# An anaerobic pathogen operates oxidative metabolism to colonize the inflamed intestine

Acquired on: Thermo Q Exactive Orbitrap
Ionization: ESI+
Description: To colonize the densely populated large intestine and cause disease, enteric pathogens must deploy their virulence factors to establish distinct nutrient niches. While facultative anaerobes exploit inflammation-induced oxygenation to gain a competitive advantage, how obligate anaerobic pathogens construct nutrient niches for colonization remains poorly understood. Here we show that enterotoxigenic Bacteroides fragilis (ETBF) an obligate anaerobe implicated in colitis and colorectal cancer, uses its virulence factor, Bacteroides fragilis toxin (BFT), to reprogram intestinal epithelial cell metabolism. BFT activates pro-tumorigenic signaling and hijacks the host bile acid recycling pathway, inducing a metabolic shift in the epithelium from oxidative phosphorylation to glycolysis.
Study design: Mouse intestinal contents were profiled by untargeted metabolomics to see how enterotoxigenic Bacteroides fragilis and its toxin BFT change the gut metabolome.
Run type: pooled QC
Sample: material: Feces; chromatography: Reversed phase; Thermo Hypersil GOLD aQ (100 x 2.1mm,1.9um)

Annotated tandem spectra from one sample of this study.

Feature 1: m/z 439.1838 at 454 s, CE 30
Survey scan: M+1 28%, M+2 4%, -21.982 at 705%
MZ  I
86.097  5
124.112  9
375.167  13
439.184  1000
C22H28N2NaO6+; most likely C22H28N2O6 as [M+Na]+. No structure assigned. Likely class: Phenols. Another ion of the same compound would help confirm this.
Peaks:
- 86.097 = C5H12N+
- 124.112 = C8H14N+
- 375.167 = C21H24N2NaO3+ (loss of CH2O2 + H2O)
- 439.184 = C22H28N2NaO6+ (precursor)

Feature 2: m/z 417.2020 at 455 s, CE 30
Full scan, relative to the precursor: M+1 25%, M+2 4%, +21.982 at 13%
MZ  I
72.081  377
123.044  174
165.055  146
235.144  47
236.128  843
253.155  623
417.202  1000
Composition C22H29N2O6+; not identified further. Likely class: Phenols.
Peaks:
- 72.081 = C4H10N+
- 123.044 = C7H7O2+
- 165.055 = C9H9O3+
- 235.144 = C13H19N2O2+
- 236.128 = C13H18NO3+
- 253.155 = C13H21N2O3+
- 417.202 = C22H29N2O6+ (precursor)

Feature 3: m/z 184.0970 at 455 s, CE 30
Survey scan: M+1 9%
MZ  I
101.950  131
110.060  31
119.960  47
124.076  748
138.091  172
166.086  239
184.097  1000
C9H14NO3+; most likely C9H13NO3 as [M+H]+. No structure assigned.
Chance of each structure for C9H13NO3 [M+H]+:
- CC1(C)OC(=O)C2C(=O)NCCC21 7%
- O=C(O)CC12CCCN1C(=O)CC2 (in silico) 4%
- not listed 89%
Peaks:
- 110.060 = C6H8NO+ (loss of C3H6O2)
- 124.076 = C7H10NO+ (loss of C2H4O2)
- 138.091 = C8H12NO+ (loss of CH2O2)
- 166.086 = C9H12NO2+ (loss of H2O)
- 184.097 = C9H14NO3+ (precursor)

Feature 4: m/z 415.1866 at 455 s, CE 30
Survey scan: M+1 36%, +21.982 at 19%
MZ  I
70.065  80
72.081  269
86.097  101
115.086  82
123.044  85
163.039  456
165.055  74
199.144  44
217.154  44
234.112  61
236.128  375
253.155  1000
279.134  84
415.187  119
C22H27N2O6+; most likely C22H26N2O6 as [M+H]+. No structure assigned.
Chance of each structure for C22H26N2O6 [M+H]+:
- O=C(C=Cc1ccc(O)c(O)c1)NCCCCNC(=O)CCc1ccc(O)c(O)c1 (in silico) 22%
- not listed 78%
Peaks:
- 70.065 = C4H8N+
- 72.081 = C4H10N+
- 86.097 = C5H12N+
- 115.086 = C5H11N2O+
- 123.044 = C7H7O2+
- 163.039 = C9H7O3+
- 165.055 = C9H9O3+
- 199.144 = C10H19N2O2+
- 217.154 = C10H21N2O3+
- 236.128 = C13H18NO3+
- 253.155 = C13H21N2O3+
- 279.134 = C14H19N2O4+
- 415.187 = C22H27N2O6+ (precursor)

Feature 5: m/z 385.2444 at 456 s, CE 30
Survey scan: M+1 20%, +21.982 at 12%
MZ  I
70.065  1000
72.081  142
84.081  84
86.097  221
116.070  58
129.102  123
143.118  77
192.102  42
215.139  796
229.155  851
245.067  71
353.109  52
Composition C18H33N4O5+; not identified further. Likely class: Polypeptides.
Peaks:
- 70.065 = C4H8N+
- 72.081 = C4H10N+
- 84.081 = C5H10N+
- 86.097 = C5H12N+
- 116.070 = C5H10NO2+
- 129.102 = C6H13N2O+
- 143.118 = C7H15N2O+
- 192.102 = C11H14NO2+
- 215.139 = C10H19N2O3+
- 229.155 = C11H21N2O3+

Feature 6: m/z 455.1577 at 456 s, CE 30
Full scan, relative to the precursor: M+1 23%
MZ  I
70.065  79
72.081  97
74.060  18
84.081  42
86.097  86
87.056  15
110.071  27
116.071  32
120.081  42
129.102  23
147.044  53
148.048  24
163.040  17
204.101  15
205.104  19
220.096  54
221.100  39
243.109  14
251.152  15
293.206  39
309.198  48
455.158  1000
C22H28KN2O6+; most likely C22H28N2O6 as [M+K]+. No structure assigned. Likely class: Phenols. Another ion of the same compound would help confirm this.
Peaks:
- 70.065 = C4H8N+
- 72.081 = C4H10N+
- 74.060 = C3H8NO+
- 84.081 = C5H10N+
- 86.097 = C5H12N+
- 87.056 = C3H7N2O+
- 116.071 = C5H10NO2+
- 120.081 = C8H10N+
- 129.102 = C6H13N2O+
- 147.044 = C9H7O2+
- 163.040 = C9H7O3+
- 204.101 = C12H14NO2+
- 220.096 = C12H14NO3+
- 455.158 = C22H28KN2O6+ (precursor)

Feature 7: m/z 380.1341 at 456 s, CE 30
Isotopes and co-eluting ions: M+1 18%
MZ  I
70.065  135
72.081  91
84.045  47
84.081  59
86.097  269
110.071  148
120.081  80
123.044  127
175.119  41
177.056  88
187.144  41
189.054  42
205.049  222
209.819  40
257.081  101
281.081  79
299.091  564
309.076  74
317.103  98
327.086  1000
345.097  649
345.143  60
Composition C18H22NO8+; not identified further.
Peaks:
- 123.044 = C7H7O2+
- 177.056 = C10H9O3+
- 189.054 = C11H9O3+
- 205.049 = C11H9O4+
- 257.081 = C15H13O4+
- 281.081 = C17H13O4+ (loss of CH9NO4)
- 299.091 = C17H15O5+ (loss of CH7NO3)
- 309.076 = C18H13O5+ (loss of H9NO3)
- 317.103 = C17H17O6+ (loss of CH5NO2)
- 327.086 = C18H15O6+ (loss of 2 H2O + NH3)
- 345.097 = C18H17O7+ (loss of H2O + NH3)

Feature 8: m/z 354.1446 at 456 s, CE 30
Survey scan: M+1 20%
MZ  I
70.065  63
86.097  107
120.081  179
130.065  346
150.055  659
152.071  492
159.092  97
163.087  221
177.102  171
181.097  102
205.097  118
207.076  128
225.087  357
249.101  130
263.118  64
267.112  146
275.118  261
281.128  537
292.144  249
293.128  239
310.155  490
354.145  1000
C19H20N3O4+; most likely C19H19N3O4 as [M+H]+. No structure assigned.
Chance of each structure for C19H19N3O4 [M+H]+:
- Cc1ncc(CO)c(C2NC(C(=O)O)Cc3c2[nH]c2ccccc32)c1O 36%
- Cc1ncc(CO)c(C=NC(Cc2c[nH]c3ccccc23)C(=O)O)c1O 9%
- O=C(O)C1=CC(=CC=NC(Cc2c[nH]c3ccccc23)C(=O)O)CCN1 3%
- not listed 52%
Peaks:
- 70.065 = C4H8N+
- 86.097 = C5H12N+
- 120.081 = C8H10N+
- 130.065 = C9H8N+
- 150.055 = C8H8NO2+
- 152.071 = C8H10NO2+
- 159.092 = C10H11N2+
- 163.087 = C9H11N2O+
- 177.102 = C10H13N2O+
- 181.097 = C9H13N2O2+
- 205.097 = C11H13N2O2+
- 207.076 = C10H11N2O3+
- 225.087 = C10H13N2O4+
- 263.118 = C17H15N2O+ (loss of C2H5NO3)
- 267.112 = C16H15N2O2+ (loss of C3H5NO2)
- 275.118 = C18H15N2O+ (loss of CH5NO3)
- 281.128 = C17H17N2O2+ (loss of C2H3NO2)
- 292.144 = C18H18N3O+ (loss of CH2O3)
- 293.128 = C18H17N2O2+ (loss of CH3NO2)
- 310.155 = C18H20N3O2+ (loss of CO2)
- 354.145 = C19H20N3O4+ (precursor)

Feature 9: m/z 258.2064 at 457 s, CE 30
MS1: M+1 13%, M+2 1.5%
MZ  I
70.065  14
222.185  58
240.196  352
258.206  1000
C14H28NO3+; most likely C14H27NO3 as [M+H]+. No structure assigned.
Chance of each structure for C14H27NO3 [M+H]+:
- CC1NC(CCCCCCCC(=O)O)CCC1O 21%
- not listed 79%
Peaks:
- 70.065 = C4H8N+
- 222.185 = C14H24NO+ (loss of 2 H2O)
- 240.196 = C14H26NO2+ (loss of H2O)
- 258.206 = C14H28NO3+ (precursor)

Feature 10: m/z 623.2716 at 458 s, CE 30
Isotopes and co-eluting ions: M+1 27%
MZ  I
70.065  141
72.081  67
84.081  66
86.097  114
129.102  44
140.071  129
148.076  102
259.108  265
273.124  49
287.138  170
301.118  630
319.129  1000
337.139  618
C35H38F3N2O5+ fits the precursor and fragments; [M+H]+ of C35H37F3N2O5. Structure not assigned.
Peaks:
- 70.065 = C4H8N+
- 72.081 = C4H10N+
- 84.081 = C5H10N+
- 86.097 = C5H12N+
- 129.102 = C6H13N2O+
- 140.071 = C7H10NO2+
- 259.108 = C14H15N2O3+
- 287.138 = C14H18F3N2O+
- 301.118 = C16H17N2O4+

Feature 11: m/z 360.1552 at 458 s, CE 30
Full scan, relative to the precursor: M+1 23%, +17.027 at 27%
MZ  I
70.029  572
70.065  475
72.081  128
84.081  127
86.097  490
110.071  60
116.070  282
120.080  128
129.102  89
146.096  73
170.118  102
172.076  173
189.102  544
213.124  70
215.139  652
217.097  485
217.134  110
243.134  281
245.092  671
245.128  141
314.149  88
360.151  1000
Unknown.

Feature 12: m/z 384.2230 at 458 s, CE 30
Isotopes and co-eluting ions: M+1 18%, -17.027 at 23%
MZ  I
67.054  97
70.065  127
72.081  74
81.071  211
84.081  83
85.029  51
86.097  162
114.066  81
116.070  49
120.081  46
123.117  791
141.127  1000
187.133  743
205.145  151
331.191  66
C16H34NO9+; most likely C16H30O9 as [M+NH4]+. No structure assigned.
Peaks:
- 67.054 = C5H7+
- 81.071 = C6H9+
- 85.029 = C4H5O2+
- 123.117 = C9H15+
- 141.127 = C9H17O+
- 187.133 = C10H19O3+
- 205.145 = C10H21O4+

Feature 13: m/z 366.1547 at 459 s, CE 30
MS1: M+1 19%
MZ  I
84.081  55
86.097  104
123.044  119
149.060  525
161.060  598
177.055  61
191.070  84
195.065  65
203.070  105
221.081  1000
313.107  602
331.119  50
C18H24NO7+; most likely C18H20O7 as [M+NH4]+. No structure assigned.
Peaks:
- 123.044 = C7H7O2+
- 149.060 = C9H9O2+
- 161.060 = C10H9O2+
- 177.055 = C10H9O3+
- 191.070 = C11H11O3+
- 195.065 = C10H11O4+
- 203.070 = C12H11O3+
- 221.081 = C12H13O4+
- 313.107 = C18H17O5+ (loss of 2 H2O + NH3)
- 331.119 = C18H19O6+ (loss of H2O + NH3)

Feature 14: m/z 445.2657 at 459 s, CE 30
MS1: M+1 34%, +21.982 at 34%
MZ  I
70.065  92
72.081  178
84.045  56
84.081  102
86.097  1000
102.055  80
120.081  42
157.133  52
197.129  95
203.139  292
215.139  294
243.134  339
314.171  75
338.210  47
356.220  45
C20H37N4O7+; most likely C20H36N4O7 as [M+H]+. No structure assigned.
Chance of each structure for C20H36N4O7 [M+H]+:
- CCC(C)C(NC(=O)C(C)NC(=O)C(CCC(=O)O)NC(=O)C(N)CC(C)C)C(=O)O (in silico) 10%
- not listed 90%
Peaks:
- 70.065 = C4H8N+
- 72.081 = C4H10N+
- 84.045 = C4H6NO+
- 84.081 = C5H10N+
- 86.097 = C5H12N+
- 102.055 = C4H8NO2+
- 120.081 = C8H10N+
- 157.133 = C8H17N2O+
- 197.129 = C10H17N2O2+
- 203.139 = C9H19N2O3+
- 215.139 = C10H19N2O3+
- 243.134 = C11H19N2O4+
- 314.171 = C14H24N3O5+

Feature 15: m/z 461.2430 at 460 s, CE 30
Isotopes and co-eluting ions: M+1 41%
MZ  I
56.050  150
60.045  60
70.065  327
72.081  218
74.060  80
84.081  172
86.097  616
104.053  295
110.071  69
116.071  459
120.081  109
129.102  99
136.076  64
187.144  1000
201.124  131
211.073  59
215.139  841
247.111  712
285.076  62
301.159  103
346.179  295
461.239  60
C20H37N4O6S+; most likely C20H36N4O6S as [M+H]+. No structure assigned. Likely class: Carboxylic acids and derivatives.
Chance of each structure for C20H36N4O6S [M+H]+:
- CCC(C)C(NC(=O)C(N)C(C)O)C(=O)NC(CCSC)C(=O)N1CCCC1C(=O)O (in silico) 14%
- not listed 86%
Peaks:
- 56.050 = C3H6N+
- 60.045 = C2H6NO+
- 70.065 = C4H8N+
- 72.081 = C4H10N+
- 74.060 = C3H8NO+
- 84.081 = C5H10N+
- 86.097 = C5H12N+
- 104.053 = C4H10NS+
- 110.071 = C5H8N3+
- 116.071 = C5H10NO2+
- 120.081 = C8H10N+
- 129.102 = C6H13N2O+
- 136.076 = C8H10NO+
- 187.144 = C9H19N2O2+
- 201.124 = C9H17N2O3+
- 215.139 = C10H19N2O3+
- 301.159 = C14H25N2O3S+
- 346.179 = C15H28N3O4S+
- 461.239 = C20H37N4O6S+ (precursor)

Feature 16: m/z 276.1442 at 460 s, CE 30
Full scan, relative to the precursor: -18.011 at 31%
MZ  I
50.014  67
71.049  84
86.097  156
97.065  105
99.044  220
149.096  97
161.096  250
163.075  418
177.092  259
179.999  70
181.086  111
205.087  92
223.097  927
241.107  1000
C12H22NO6+; most likely C12H18O6 as [M+NH4]+. No structure assigned.
Peaks:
- 71.049 = C4H7O+
- 97.065 = C6H9O+
- 99.044 = C5H7O2+
- 149.096 = C10H13O+
- 161.096 = C11H13O+
- 163.075 = C10H11O2+
- 177.092 = C11H13O2+ (loss of CH9NO4)
- 181.086 = C10H13O3+ (loss of C2H9NO3)
- 205.087 = C12H13O3+ (loss of H9NO3)
- 223.097 = C12H15O4+ (loss of 2 H2O + NH3)
- 241.107 = C12H17O5+ (loss of H2O + NH3)

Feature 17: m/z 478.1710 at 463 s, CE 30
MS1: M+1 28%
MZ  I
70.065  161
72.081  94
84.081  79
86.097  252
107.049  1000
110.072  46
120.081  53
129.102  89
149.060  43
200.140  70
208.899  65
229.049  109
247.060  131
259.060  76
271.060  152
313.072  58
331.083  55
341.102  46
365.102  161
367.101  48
Composition C23H28NO10+; not identified further.
Peaks:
- 107.049 = C7H7O+
- 149.060 = C9H9O2+
- 247.060 = C13H11O5+
- 259.060 = C14H11O5+
- 271.060 = C15H11O5+
- 313.072 = C17H13O6+
- 341.102 = C19H17O6+
- 365.102 = C21H17O6+

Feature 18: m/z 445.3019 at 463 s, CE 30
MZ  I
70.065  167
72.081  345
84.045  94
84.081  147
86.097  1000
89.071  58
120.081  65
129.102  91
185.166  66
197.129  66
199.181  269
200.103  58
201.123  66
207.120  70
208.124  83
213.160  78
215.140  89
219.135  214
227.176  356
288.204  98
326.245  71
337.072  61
C21H41N4O6+; most likely C21H40N4O6 as [M+H]+. No structure assigned.
Peaks:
- 70.065 = C4H8N+
- 72.081 = C4H10N+
- 84.045 = C4H6NO+
- 84.081 = C5H10N+
- 86.097 = C5H12N+
- 89.071 = C3H9N2O+
- 120.081 = C8H10N+
- 129.102 = C6H13N2O+
- 185.166 = C10H21N2O+
- 197.129 = C10H17N2O2+
- 199.181 = C11H23N2O+
- 200.103 = C8H14N3O3+
- 201.123 = C9H17N2O3+
- 213.160 = C11H21N2O2+
- 215.140 = C10H19N2O3+
- 219.135 = C9H19N2O4+
- 227.176 = C12H23N2O2+
- 326.245 = C17H32N3O3+

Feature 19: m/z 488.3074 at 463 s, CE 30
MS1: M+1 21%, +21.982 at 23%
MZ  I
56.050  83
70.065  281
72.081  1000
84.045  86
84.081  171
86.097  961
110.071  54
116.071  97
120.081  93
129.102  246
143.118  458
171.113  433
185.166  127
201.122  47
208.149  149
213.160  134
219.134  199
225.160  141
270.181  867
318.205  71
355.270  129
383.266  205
C22H42N5O7+; most likely C22H41N5O7 as [M+H]+. No structure assigned. Likely class: Carboxylic acids and derivatives.
Peaks:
- 56.050 = C3H6N+
- 70.065 = C4H8N+
- 72.081 = C4H10N+
- 84.045 = C4H6NO+
- 84.081 = C5H10N+
- 86.097 = C5H12N+
- 110.071 = C5H8N3+
- 116.071 = C5H10NO2+
- 120.081 = C8H10N+
- 129.102 = C6H13N2O+
- 143.118 = C7H15N2O+
- 171.113 = C8H15N2O2+
- 185.166 = C10H21N2O+
- 213.160 = C11H21N2O2+
- 219.134 = C9H19N2O4+
- 225.160 = C12H21N2O2+
- 270.181 = C13H24N3O3+
- 355.270 = C18H35N4O3+
- 383.266 = C19H35N4O4+

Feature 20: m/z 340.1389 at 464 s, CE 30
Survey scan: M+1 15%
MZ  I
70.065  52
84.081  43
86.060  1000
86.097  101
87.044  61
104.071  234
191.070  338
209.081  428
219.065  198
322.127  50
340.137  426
C16H22NO7+; most likely C16H21NO7 as [M+H]+. No structure assigned. Likely class: Carboxylic acids and derivatives.
Peaks:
- 70.065 = C4H8N+
- 84.081 = C5H10N+
- 86.060 = C4H8NO+
- 86.097 = C5H12N+
- 87.044 = C4H7O2+
- 104.071 = C4H10NO2+
- 191.070 = C11H11O3+
- 209.081 = C11H13O4+
- 219.065 = C12H11O4+
- 340.137 = C16H22NO7+ (precursor)

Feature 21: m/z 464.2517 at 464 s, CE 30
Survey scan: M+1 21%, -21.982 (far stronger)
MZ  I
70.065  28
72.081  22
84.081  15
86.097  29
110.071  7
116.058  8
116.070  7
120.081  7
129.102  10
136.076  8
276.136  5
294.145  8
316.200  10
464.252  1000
C25H35N3NaO4+; most likely C25H35N3O4 as [M+Na]+. No structure assigned. Likely class: Phenols. Another ion of the same compound would help confirm this.
Peaks:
- 70.065 = C4H8N+
- 72.081 = C4H10N+
- 84.081 = C5H10N+
- 86.097 = C5H12N+
- 110.071 = C5H8N3+
- 116.070 = C5H10NO2+
- 120.081 = C8H10N+
- 129.102 = C6H13N2O+
- 136.076 = C8H10NO+
- 276.136 = C17H19NNaO+
- 294.145 = C14H20N3O4+
- 316.200 = C16H27N3NaO2+
- 464.252 = C25H35N3NaO4+ (precursor)

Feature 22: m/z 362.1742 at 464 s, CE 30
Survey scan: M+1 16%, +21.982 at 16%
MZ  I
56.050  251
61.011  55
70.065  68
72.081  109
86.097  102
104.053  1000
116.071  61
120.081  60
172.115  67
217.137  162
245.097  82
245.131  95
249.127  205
C15H28N3O5S+; most likely C15H27N3O5S as [M+H]+. No structure assigned. Likely class: Carboxylic acids and derivatives.
Chance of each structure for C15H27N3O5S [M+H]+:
- CSCCC(NC(=O)C(C)NC(C)=O)C(=O)NC(C(=O)O)C(C)C (in silico) 15%
- not listed 85%
Peaks:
- 56.050 = C3H6N+
- 61.011 = C2H5S+
- 70.065 = C4H8N+
- 72.081 = C4H10N+
- 86.097 = C5H12N+
- 104.053 = C4H10NS+
- 116.071 = C5H10NO2+
- 120.081 = C8H10N+
- 172.115 = C9H18NS+
- 217.137 = C10H21N2OS+
- 245.131 = C11H21N2O2S+
- 249.127 = C10H21N2O3S+

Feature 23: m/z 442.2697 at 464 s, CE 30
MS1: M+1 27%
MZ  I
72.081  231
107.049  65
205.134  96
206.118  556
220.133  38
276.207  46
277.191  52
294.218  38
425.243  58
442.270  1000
C25H36N3O4+; most likely C25H35N3O4 as [M+H]+. No structure assigned. Likely class: Phenols.
Chance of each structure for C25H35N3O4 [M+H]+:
- NCCCCN(CCCNC(=O)CCc1ccc(O)cc1)C(=O)CCc1ccc(O)cc1 (in silico) 17%
- O=C(CCc1ccc(O)cc1)NCCCCNCCCNC(=O)CCc1ccc(O)cc1 (in silico) 3%
- not listed 80%
Peaks:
- 72.081 = C4H10N+
- 107.049 = C7H7O+
- 205.134 = C12H17N2O+
- 206.118 = C12H16NO2+
- 220.133 = C13H18NO2+
- 276.207 = C16H26N3O+
- 277.191 = C16H25N2O2+
- 294.218 = C16H28N3O2+
- 425.243 = C25H33N2O4+ (loss of NH3)
- 442.270 = C25H36N3O4+ (precursor)

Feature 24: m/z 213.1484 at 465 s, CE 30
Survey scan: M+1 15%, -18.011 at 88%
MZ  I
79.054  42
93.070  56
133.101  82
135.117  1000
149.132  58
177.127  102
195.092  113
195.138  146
Composition C12H21O3+; not identified further.
Peaks:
- 79.054 = C6H7+
- 93.070 = C7H9+
- 133.101 = C10H13+ (loss of C2H8O3)
- 135.117 = C10H15+ (loss of C2H6O3)
- 149.132 = C11H17+ (loss of CH2O2 + H2O)
- 177.127 = C12H17O+ (loss of 2 H2O)
- 195.138 = C12H19O2+ (loss of H2O)

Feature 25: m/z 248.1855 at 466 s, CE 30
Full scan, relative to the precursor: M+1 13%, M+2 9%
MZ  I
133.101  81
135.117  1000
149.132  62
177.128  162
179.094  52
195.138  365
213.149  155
Composition C12H26NO4+; not identified further.
Peaks:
- 133.101 = C10H13+
- 135.117 = C10H15+
- 149.132 = C11H17+ (loss of CH9NO4)
- 177.128 = C12H17O+ (loss of H9NO3)
- 195.138 = C12H19O2+ (loss of 2 H2O + NH3)
- 213.149 = C12H21O3+ (loss of H2O + NH3)
